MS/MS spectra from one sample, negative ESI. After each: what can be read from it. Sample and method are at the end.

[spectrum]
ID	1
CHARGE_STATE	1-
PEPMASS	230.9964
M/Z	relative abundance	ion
79.957	1
151.040	2	C8H7O3- (loss of SO3)
175.941	1
187.109	2
215.973	31	C7H4O6S-•
230.996	100	precursor
-> C8H7O6S-; most likely C8H8O6S as [M-H]-. No structure assigned. Retention 182 s. Energy setting: 30.
Structure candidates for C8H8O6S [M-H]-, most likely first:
2-[4-(sulfooxy)phenyl]acetic acid, O=C(O)Cc1ccc(OS(=O)(=O)O)cc1 0.17
none of these 0.83

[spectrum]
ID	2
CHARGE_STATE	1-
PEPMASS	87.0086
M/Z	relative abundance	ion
41.003	2	C2HO- (loss of CH2O2)
43.019	6	C2H3O- (loss of CO2)
59.014	1	C2H3O2- (loss of CO)
87.009	100	precursor
-> Ion formula C3H3O3-; adduct and structure open. May be an in-source fragment. Retention 175 s. Energy setting: 30.

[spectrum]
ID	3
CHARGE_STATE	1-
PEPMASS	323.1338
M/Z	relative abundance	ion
59.014	66	C2H3O2-
60.017	11
71.014	34	C3H3O2-
72.017	8
89.024	100	C3H5O3-
90.028	28
101.024	52	C4H5O3-
102.028	20
113.024	27	C5H5O3-
114.027	14
119.035	63	C4H7O4-
120.038	25
193.035	12	C6H9O7-
245.012	7
-> Ion formula C13H23O9-; adduct and structure open. Retention 187 s. Energy setting: 30.

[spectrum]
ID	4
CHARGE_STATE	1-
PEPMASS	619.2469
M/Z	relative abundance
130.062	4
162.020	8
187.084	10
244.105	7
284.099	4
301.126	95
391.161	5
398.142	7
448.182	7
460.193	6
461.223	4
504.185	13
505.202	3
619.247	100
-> No annotation. Retention 183 s. Energy setting: 30.

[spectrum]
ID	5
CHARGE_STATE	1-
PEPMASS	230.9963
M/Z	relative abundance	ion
59.014	1
79.957	8
80.965	2	HO3S-
151.040	31	C8H7O3- (loss of SO3)
169.085	1
175.941	1
186.168	1
187.007	1	C7H7O4S- (loss of CO2)
187.109	3
215.973	24	C7H4O6S-•
230.996	100	precursor
-> C8H7O6S-; most likely C8H8O6S as [M-H]-. No structure assigned. Retention 186 s. Energy setting: 30.
Structure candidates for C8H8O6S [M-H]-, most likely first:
2-[4-(sulfooxy)phenyl]acetic acid, O=C(O)Cc1ccc(OS(=O)(=O)O)cc1 0.18
none of these 0.82

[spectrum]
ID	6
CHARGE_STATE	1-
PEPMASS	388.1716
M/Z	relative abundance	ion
71.900	4
128.035	100	C5H6NO3-
130.087	8	C6H12NO2-
146.046	35	C5H8NO4-
215.212	4
223.109	18	C11H15N2O3-
241.119	30	C11H17N2O4-
259.129	43	C11H19N2O5-
344.185	4
370.160	10
388.170	41	precursor
-> Ion formula C16H26N3O8-; adduct and structure open. Retention 182 s. Energy setting: 30.

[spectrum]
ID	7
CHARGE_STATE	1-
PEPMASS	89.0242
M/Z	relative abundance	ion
41.003	2	C2HO- (loss of CH4O2)
43.019	14	C2H3O- (loss of CH2O2)
59.014	2	C2H3O2- (loss of CH2O)
60.993	3	CHO3- (loss of C2H4)
71.014	1	C3H3O2- (loss of H2O)
87.009	1
89.024	100	precursor
-> Ion formula C3H5O3-; adduct and structure open. May be an in-source fragment. Retention 177 s. Energy setting: 30.

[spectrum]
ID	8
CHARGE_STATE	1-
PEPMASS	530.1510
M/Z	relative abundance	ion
162.056	7	C9H8NO2-
172.039	4
188.036	5	C10H6NO3-
206.045	100	C10H8NO4-
248.056	21	C12H10NO5-
368.097	19	C16H18NO9-
410.108	7	C18H20NO10-
530.148	5	precursor
-> C22H28NO14-; most likely C22H29NO14 as [M-H]-. No structure assigned. Retention 179 s. Energy setting: 30.

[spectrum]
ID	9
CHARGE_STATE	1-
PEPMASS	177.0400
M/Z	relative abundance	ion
44.998	100	CHO2-
57.035	25	C3H5O-
79.957	34
89.025	34	C3H5O3- (loss of C3H4O3)
99.009	62	C4H3O3- (loss of C2H6O3)
127.870	28
129.020	58	C5H5O4- (loss of CH4O2)
141.867	29
-> Ion formula C6H9O6-; adduct and structure open. Retention 177 s. Energy setting: 30.

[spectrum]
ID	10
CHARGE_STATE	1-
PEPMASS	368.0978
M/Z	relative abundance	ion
162.056	21	C9H8NO2-
188.035	13	C10H6NO3-
206.045	100	C10H8NO4-
248.056	27	C12H10NO5-
278.067	3
-> C16H18NO9-; most likely C16H19NO9 as [M-H]-. No structure assigned. Retention 184 s. Energy setting: 30.

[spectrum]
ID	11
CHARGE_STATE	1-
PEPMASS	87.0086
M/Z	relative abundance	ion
41.003	2	C2HO- (loss of CH2O2)
43.019	6	C2H3O- (loss of CO2)
44.014	1
59.014	1	C2H3O2- (loss of CO)
87.009	100	precursor
-> Ion formula C3H3O3-; adduct and structure open. Retention 180 s. Energy setting: 30.

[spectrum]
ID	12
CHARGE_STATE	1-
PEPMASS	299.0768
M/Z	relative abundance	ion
86.025	9
96.960	37
130.119	9
137.024	100	C7H5O3-
161.141	8
178.217	8
179.035	98	C9H7O4-
209.045	18	C10H9O5- (loss of C3H6O3)
239.056	79	C11H11O6- (loss of C2H4O2)
299.080	16	precursor
-> Tentative composition C13H15O8-. Retention 176 s. Energy setting: 30.

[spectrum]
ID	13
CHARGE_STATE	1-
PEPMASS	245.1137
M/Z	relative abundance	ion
79.957	10
80.965	5
109.017	5
113.035	30	C4H5N2O2-
130.087	100	C6H12NO2-
131.091	4
140.071	19	C7H10NO2-
140.108	4	C8H14NO-
156.102	11	C8H14NO2- (loss of C2H3NO3)
166.087	13	C9H12NO2- (loss of CH5NO3)
183.113	59	C9H15N2O2- (loss of CH2O3)
184.097	3
210.077	53	C10H12NO4- (loss of H2O + NH3)
227.103	88	C10H15N2O4- (loss of H2O)
-> C10H17N2O5-; most likely C10H18N2O5 as [M-H]-. No structure assigned. Retention 176 s. Energy setting: 30.
Structure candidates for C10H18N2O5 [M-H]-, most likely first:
aspartylleucine, CC(C)CC(NC(=O)C(N)CC(=O)O)C(=O)O 0.16
Asp-Ile, CCC(C)C(NC(=O)C(N)CC(=O)O)C(=O)O 0.14
none of these 0.70

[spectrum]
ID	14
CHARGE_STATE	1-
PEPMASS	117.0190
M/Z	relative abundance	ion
59.014	5	C2H3O2- (loss of C2H2O2)
71.050	9
73.029	100	C3H5O2- (loss of CO2)
99.008	11	C4H3O3- (loss of H2O)
117.019	87	precursor
-> Ion formula C4H5O4-; adduct and structure open. Retention 185 s. Energy setting: 30.

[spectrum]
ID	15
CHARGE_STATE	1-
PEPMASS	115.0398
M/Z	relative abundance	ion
41.998	16
59.014	19	C2H3O2- (loss of C3H4O)
71.050	29	C4H7O- (loss of CO2)
74.025	13
115.040	100	precursor
-> C5H7O3-; most likely C5H8O3 as [M-H]-. No structure assigned. Retention 178 s. Energy setting: 30.
Structure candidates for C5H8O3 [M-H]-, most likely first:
5-oxopentanoate, O=CCCCC(=O)O 0.21
3-hydroxypent-3-enoic acid, CC=C(O)CC(=O)O 0.09
4-hydroxypent-2-enoic acid, CC(O)C=CC(=O)O 0.03
none of these 0.67

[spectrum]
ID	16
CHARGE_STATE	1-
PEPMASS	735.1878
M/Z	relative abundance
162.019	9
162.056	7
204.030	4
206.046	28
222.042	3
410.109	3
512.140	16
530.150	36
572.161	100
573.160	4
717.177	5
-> No annotation. Retention 180 s. Energy setting: 30.

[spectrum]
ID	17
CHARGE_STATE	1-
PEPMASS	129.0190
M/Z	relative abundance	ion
44.998	7	CHO2- (loss of C4H4O2)
57.035	3
85.029	100	C4H5O2- (loss of CO2)
88.040	5
101.024	8	C4H5O3- (loss of CO)
129.019	45	precursor
-> Ion formula C5H5O4-; adduct and structure open. May be an in-source fragment. Retention 179 s. Energy setting: 30.

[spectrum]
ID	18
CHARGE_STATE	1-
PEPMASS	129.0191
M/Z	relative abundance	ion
44.998	12	CHO2- (loss of C4H4O2)
85.029	100	C4H5O2- (loss of CO2)
88.041	5
101.024	8	C4H5O3- (loss of CO)
129.019	46	precursor
-> Ion formula C5H5O4-; adduct and structure open. Retention 184 s. Energy setting: 30.

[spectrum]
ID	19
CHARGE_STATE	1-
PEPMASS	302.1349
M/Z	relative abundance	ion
130.087	4	C6H12NO2-
223.108	9	C11H15N2O3- (loss of CH5NO3)
267.098	100	C12H15N2O5- (loss of H2O + NH3)
267.135	3
284.125	13	C12H18N3O5- (loss of H2O)
-> C12H20N3O6-; most likely C12H21N3O6 as [M-H]-. No structure assigned. Likely class: Polypeptides. Retention 177 s. Energy setting: 30.
Structure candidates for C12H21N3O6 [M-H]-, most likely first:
Asp-Gly-Leu, CC(C)CC(NC(=O)CNC(=O)C(N)CC(=O)O)C(=O)O 0.18
Asp-Gly-Ile, CCC(C)C(NC(=O)CNC(=O)C(N)CC(=O)O)C(=O)O 0.08
none of these 0.74

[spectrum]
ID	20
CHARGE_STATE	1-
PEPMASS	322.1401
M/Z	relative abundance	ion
80.965	11
82.030	13	C4H4NO-
114.056	100	C5H8NO2-
179.046	57	C8H7N2O3-
193.097	8	C10H13N2O2-
207.077	63	C10H11N2O3-
235.011	7
278.150	81	C14H20N3O3- (loss of CO2)
285.910	7
322.140	78	precursor
-> Ion formula C15H20N3O5-; adduct and structure open. Retention 175 s. Energy setting: 30.

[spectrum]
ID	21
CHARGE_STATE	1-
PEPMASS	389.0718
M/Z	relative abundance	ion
57.034	9	C3H5O-
85.029	100	C4H5O2-
104.944	5
129.019	12	C5H5O4-
147.030	21	C5H7O5-
155.027	6
191.018	12	C6H7O7-
209.029	15	C6H9O8-
263.737	5
267.098	9
-> C15H17O12-; most likely C15H18O12 as [M-H]-. No structure assigned. Likely class: Organooxygen compounds. Retention 177 s. Energy setting: 30.
Structure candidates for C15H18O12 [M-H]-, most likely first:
COc1cc(C(=O)OC(C(=O)O)C(O)C(O)C(O)C(=O)O)cc(OC)c1O (in silico) 0.21
none of these 0.79

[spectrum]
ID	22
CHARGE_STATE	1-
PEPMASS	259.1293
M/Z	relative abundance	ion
79.957	4
80.965	3
128.035	100	C5H6NO3-
129.039	65
130.087	60	C6H12NO2-
131.091	50
137.060	45	C8H9O2-
180.067	7	C9H10NO3- (loss of C2H9NO2)
181.050	58	C9H9O4- (loss of C2H10N2O)
197.129	4
198.133	15
224.112	26
242.122	21
-> C11H19N2O5-; most likely C11H20N2O5 as [M-H]-. No structure assigned. Retention 185 s. Energy setting: 30.
Structure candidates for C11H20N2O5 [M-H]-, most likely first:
gamma-Glu-Ile, CCC(C)C(NC(=O)CCC(N)C(=O)O)C(=O)O 0.10
gamma-Glutamylleucine, CC(C)CC(NC(=O)CCC(N)C(=O)O)C(=O)O 0.07
2-[[(4S)-4-amino-4-carboxybutanoyl]amino]hexanoic acid, CCCCC(NC(=O)CCC(N)C(=O)O)C(=O)O 0.06
none of these 0.77

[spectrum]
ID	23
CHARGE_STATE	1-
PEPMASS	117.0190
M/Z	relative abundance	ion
59.014	6	C2H3O2- (loss of C2H2O2)
71.014	4	C3H3O2- (loss of CH2O2)
71.050	5
73.029	100	C3H5O2- (loss of CO2)
99.009	12	C4H3O3- (loss of H2O)
117.019	85	precursor
-> Ion formula C4H5O4-; adduct and structure open. Retention 176 s. Energy setting: 30.

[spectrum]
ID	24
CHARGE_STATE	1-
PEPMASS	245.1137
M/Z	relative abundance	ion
79.957	13
113.036	30	C4H5N2O2-
130.087	100	C6H12NO2-
140.071	21	C7H10NO2-
140.106	4
156.103	12	C8H14NO2- (loss of C2H3NO3)
165.055	10	C9H9O3- (loss of CH8N2O2)
166.087	17	C9H12NO2- (loss of CH5NO3)
167.135	5
183.113	69	C9H15N2O2- (loss of CH2O3)
210.077	55	C10H12NO4- (loss of H2O + NH3)
227.103	91	C10H15N2O4- (loss of H2O)
-> C10H17N2O5-; most likely C10H18N2O5 as [M-H]-. No structure assigned. Retention 185 s. Energy setting: 30.
Structure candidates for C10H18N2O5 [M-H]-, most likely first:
aspartylleucine, CC(C)CC(NC(=O)C(N)CC(=O)O)C(=O)O 0.16
Asp-Ile, CCC(C)C(NC(=O)C(N)CC(=O)O)C(=O)O 0.14
none of these 0.70

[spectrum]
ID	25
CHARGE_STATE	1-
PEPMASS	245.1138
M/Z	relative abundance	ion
79.957	51
80.965	28
113.035	17	C4H5N2O2-
116.072	32	C5H10NO2-
129.104	18	C6H13N2O-
130.087	100	C6H12NO2-
161.950	16
183.113	46	C9H15N2O2- (loss of CH2O3)
210.077	44	C10H12NO4- (loss of H2O + NH3)
215.103	85	C9H15N2O4- (loss of CH2O)
227.103	58	C10H15N2O4- (loss of H2O)
-> C10H17N2O5-; most likely C10H18N2O5 as [M-H]-. No structure assigned. Retention 181 s. Energy setting: 30.
Structure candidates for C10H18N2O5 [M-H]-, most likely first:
Asp-Ile, CCC(C)C(NC(=O)C(N)CC(=O)O)C(=O)O 0.08
aspartylleucine, CC(C)CC(NC(=O)C(N)CC(=O)O)C(=O)O 0.06
none of these 0.86

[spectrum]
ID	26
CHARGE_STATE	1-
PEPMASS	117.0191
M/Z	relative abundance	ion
59.014	6	C2H3O2- (loss of C2H2O2)
71.014	4
71.050	70
73.029	100	C3H5O2- (loss of CO2)
99.008	13	C4H3O3- (loss of H2O)
117.019	83	precursor
-> Ion formula C4H5O4-; adduct and structure open. Retention 180 s. Energy setting: 30.

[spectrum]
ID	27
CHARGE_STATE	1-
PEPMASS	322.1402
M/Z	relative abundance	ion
77.108	5
80.965	26
82.030	19	C4H4NO-
114.056	100	C5H8NO2-
127.051	5	C5H7N2O2-
134.122	6
160.842	7
179.046	70	C8H7N2O3-
193.099	6	C10H13N2O2-
195.114	11	C10H15N2O2-
207.077	66	C10H11N2O3-
240.124	52	C12H18NO4- (loss of C3H2N2O)
278.151	86	C14H20N3O3- (loss of CO2)
322.139	95	precursor
-> C15H20N3O5-; most likely C15H21N3O5 as [M-H]-. No structure assigned. Retention 180 s. Energy setting: 30.
Structure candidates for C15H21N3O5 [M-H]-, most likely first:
O=C1CCC(C(=O)N2CCCC2C(=O)N2CCCC2C(=O)O)N1 (in silico) 0.21
none of these 0.79

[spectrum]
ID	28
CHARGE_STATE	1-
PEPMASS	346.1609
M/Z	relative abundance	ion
99.950	9
113.036	21	C4H5N2O2-
169.097	13	C8H13N2O2-
205.099	14
210.077	12	C10H12NO4-
222.125	15	C11H16N3O2-
223.108	20	C11H15N2O3-
267.098	100	C12H15N2O5- (loss of C2H9NO2)
284.125	46	C12H18N3O5- (loss of C2H6O2)
311.125	39	C14H19N2O6- (loss of H2O + NH3)
328.150	35	C14H22N3O6- (loss of H2O)
-> Ion formula C14H24N3O7-; adduct and structure open. Likely class: Polypeptides. Retention 179 s. Energy setting: 30.

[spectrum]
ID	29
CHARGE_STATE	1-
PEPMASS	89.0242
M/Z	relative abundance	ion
41.003	1	C2HO- (loss of CH4O2)
43.019	13	C2H3O- (loss of CH2O2)
59.014	3	C2H3O2- (loss of CH2O)
60.993	2	CHO3- (loss of C2H4)
71.014	1	C3H3O2- (loss of H2O)
89.024	100	precursor
-> Ion formula C3H5O3-; adduct and structure open. May be an in-source fragment. Retention 181 s. Energy setting: 30.

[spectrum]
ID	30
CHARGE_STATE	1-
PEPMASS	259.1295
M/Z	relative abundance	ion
128.035	100	C5H6NO3-
130.087	59	C6H12NO2-
197.129	12	C10H17N2O2- (loss of CH2O3)
223.108	15	C11H15N2O3- (loss of 2 H2O)
241.119	13	C11H17N2O4- (loss of H2O)
259.129	10	precursor
-> Ion formula C11H19N2O5-; adduct and structure open. Retention 185 s. Energy setting: 30.

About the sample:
Species: Mus musculus
MS platform: Thermo Orbitrap Exploris 120
Dose: 12 mg/kg
Material: ileal contents
Strain: C57BL/6J
Extract: 80% methanol-water
Time: 8 weeks
Treatment: sodium fluoride (gavage)
Title: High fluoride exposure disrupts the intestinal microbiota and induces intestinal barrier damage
